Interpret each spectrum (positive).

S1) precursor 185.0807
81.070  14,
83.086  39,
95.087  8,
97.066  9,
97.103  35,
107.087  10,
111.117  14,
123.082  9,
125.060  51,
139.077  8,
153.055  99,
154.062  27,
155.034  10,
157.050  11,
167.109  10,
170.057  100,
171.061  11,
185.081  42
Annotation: Ion C9H13O4+, likely [M+H]+ of C9H12O4; structure open. Retention time: 0.1 min.
Peak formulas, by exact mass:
  81.070 C6H9+
  83.086 C6H11+
  125.060 C7H9O2+ (loss of C2H4O2)
  153.055 C8H9O3+ (loss of CH4O)
  154.062 C8H10O3+•
  155.034 C7H7O4+ (loss of C2H6)
  157.050 C7H9O4+ (loss of C2H4)
  170.057 C8H10O4+•
  185.081 C9H13O4+ precursor

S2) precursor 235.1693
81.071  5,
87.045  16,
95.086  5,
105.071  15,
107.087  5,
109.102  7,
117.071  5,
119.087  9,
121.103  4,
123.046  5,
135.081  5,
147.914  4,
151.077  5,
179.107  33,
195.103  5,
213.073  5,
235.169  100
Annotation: The ion is C15H23O2+. Retention time: 0.1 min.
Possible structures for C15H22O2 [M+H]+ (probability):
  Cinnamolide, CC1(C)CCCC2(C)C3COC(=O)C3=CCC12 (0.16)
  CC1(C)CCCC2(C)C3C(=O)COC3=CCC12 (0.05)
  Drimenin, CC1(C)CCCC2(C)C3C(=O)OCC3=CCC12 (0.05)
  Petasol, C=C(C)C1CC2(C)C(=CC1=O)CCC(O)C2C (0.04)
  not listed (0.70)
Peak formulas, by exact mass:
  87.045 C4H7O2+
  95.086 C7H11+
  105.071 C8H9+
  107.087 C8H11+
  109.102 C8H13+
  135.081 C9H11O+
  179.107 C11H15O2+ (loss of C4H8)
  235.169 C15H23O2+ precursor

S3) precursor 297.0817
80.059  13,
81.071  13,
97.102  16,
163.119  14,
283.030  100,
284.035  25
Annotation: Unknown. Retention time: 0.2 min.

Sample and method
Species named by the depositors: Bike
Acquired on: Q Exactive
Study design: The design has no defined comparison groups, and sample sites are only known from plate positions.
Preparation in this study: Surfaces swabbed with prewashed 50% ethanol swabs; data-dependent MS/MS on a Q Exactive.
This injection: material: swab of bike, helmet or lock surface; setting: bike and helmet surfaces; extract: 50% ethanol swab
Title: Wide MS Course Human Habitat Group 1
